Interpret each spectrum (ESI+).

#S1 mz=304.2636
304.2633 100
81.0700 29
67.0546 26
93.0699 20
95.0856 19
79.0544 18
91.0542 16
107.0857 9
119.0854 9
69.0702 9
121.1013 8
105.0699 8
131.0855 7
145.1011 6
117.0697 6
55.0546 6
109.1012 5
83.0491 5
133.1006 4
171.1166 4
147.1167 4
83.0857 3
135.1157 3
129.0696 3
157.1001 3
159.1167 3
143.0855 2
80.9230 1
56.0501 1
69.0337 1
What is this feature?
Composition C20H34NO+; not identified further. Retention 4.1 min.

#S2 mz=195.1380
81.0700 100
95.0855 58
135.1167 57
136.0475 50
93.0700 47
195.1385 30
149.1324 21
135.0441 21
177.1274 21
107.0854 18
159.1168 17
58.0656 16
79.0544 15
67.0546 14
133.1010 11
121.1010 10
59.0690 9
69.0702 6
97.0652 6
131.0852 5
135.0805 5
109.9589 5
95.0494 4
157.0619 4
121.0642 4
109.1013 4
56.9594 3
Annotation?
Composition C12H19O2+; not identified further. Retention 4.1 min.

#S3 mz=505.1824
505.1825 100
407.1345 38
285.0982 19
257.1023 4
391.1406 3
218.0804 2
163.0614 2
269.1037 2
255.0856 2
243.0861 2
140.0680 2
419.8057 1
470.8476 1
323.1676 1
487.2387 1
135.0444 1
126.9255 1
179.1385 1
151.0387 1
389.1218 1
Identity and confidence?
Unassigned. Retention 4.2 min.

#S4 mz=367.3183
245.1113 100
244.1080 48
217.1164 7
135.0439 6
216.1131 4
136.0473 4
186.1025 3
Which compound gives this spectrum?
Not annotated. Retention 4.3 min.

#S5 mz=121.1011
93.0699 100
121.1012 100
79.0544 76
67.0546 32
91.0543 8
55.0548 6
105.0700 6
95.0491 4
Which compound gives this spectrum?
Composition C9H13+; not identified further. May be an in-source fragment. Retention 4.3 min.

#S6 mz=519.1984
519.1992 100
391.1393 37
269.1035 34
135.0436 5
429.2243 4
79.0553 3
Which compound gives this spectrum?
Not annotated. Retention 4.4 min.

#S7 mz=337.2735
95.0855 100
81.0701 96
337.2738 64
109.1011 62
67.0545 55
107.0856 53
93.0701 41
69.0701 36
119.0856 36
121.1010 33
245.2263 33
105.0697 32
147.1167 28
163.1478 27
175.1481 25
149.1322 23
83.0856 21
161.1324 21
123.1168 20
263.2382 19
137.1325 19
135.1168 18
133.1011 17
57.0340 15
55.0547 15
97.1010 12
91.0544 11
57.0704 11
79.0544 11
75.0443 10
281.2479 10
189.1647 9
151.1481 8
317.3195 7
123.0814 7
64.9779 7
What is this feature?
Composition C21H37O3+; not identified further. Retention 4.4 min.

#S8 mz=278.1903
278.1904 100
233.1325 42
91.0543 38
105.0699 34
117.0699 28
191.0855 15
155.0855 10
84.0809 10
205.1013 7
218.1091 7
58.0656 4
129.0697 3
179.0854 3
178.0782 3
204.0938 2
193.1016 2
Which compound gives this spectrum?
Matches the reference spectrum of Amitriptyline. Formula C20H23N, ion [M+H]+, structure CN(C)CCC=C1c2ccccc2CCc2ccccc21. Compound class: Benzenoids / Dibenzocycloheptenes. Retention 4.5 min.

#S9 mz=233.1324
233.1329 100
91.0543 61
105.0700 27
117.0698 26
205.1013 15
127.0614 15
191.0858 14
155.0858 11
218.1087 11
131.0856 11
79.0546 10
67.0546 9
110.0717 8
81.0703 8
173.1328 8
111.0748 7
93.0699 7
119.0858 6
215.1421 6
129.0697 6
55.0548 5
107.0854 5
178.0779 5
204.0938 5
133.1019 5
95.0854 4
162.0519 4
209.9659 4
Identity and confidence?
Composition C18H17+; not identified further. Retention 4.5 min.

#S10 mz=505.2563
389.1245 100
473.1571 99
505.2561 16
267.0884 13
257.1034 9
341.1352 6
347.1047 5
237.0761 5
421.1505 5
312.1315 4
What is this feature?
No confident match or formula. Retention 4.5 min.

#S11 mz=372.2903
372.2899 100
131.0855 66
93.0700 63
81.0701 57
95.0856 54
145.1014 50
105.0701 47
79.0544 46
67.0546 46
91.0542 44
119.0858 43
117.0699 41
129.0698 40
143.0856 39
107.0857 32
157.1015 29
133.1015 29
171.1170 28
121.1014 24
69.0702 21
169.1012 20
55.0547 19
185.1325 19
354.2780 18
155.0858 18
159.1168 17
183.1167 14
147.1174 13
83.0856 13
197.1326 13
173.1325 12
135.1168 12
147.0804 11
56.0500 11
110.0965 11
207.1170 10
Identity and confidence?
Composition C24H38NO2+; not identified further. Retention 4.8 min.

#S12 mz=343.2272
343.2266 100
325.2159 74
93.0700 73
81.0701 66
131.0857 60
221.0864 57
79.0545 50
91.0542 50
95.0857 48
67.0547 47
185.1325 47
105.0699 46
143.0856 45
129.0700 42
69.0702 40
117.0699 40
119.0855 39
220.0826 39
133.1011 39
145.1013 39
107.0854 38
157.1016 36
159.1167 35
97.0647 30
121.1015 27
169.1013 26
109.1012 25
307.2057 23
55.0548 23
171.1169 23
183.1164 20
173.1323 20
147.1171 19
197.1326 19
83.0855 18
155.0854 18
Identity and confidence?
Composition C22H31O3+; not identified further. Retention 4.8 min.

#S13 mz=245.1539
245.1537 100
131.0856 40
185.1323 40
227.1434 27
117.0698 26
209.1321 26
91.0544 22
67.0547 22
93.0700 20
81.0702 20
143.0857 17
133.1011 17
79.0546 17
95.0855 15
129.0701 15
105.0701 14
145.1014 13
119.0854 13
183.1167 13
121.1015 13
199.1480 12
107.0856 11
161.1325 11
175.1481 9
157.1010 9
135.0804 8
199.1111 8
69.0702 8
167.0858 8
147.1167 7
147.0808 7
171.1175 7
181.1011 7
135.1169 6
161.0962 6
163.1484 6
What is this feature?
Composition C16H21O2+; not identified further. Retention 4.9 min.

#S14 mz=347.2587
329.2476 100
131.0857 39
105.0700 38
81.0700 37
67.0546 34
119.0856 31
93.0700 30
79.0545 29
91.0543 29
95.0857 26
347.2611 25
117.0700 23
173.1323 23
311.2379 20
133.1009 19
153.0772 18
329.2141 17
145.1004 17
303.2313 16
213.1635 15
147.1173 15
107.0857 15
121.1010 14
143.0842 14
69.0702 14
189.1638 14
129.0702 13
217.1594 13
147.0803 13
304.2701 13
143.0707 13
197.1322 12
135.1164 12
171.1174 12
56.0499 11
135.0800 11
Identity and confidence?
Composition C22H35O3+; not identified further. Retention 4.9 min.

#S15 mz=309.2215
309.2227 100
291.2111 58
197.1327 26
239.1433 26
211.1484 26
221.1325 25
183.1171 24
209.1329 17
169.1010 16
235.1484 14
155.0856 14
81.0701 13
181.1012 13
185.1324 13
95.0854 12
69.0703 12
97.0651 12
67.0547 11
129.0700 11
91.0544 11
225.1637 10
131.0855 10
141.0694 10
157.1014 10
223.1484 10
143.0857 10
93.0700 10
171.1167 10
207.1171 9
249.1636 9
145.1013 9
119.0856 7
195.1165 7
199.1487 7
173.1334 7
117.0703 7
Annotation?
Composition C22H29O+; not identified further. Retention 5.0 min.

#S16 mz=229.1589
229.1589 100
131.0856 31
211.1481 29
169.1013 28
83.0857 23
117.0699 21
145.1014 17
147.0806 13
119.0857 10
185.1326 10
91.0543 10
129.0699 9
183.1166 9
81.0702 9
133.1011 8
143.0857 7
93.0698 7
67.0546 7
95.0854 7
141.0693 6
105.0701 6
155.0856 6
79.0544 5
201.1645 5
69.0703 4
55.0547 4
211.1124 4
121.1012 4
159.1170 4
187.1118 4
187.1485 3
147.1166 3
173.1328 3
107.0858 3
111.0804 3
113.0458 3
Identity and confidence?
Composition C16H21O+; not identified further. Retention 5.0 min.

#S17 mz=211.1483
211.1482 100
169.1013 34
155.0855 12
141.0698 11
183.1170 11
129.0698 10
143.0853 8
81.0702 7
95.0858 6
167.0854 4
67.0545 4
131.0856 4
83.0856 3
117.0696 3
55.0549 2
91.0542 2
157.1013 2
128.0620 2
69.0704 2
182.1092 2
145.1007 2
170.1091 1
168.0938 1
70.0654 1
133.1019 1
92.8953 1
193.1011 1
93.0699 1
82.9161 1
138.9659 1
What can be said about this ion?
Composition C16H19+; not identified further. Retention 5.0 min.

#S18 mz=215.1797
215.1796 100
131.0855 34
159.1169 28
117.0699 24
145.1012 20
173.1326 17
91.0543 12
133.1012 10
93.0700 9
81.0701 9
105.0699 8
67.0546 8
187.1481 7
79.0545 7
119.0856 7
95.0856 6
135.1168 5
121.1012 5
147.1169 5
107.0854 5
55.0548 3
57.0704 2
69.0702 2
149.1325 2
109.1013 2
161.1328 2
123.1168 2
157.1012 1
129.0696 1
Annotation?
Composition C16H23+; not identified further. Retention 5.1 min.

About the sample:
Source given for the study: environmental samples
Mass spectrometer: Q Exactive
Study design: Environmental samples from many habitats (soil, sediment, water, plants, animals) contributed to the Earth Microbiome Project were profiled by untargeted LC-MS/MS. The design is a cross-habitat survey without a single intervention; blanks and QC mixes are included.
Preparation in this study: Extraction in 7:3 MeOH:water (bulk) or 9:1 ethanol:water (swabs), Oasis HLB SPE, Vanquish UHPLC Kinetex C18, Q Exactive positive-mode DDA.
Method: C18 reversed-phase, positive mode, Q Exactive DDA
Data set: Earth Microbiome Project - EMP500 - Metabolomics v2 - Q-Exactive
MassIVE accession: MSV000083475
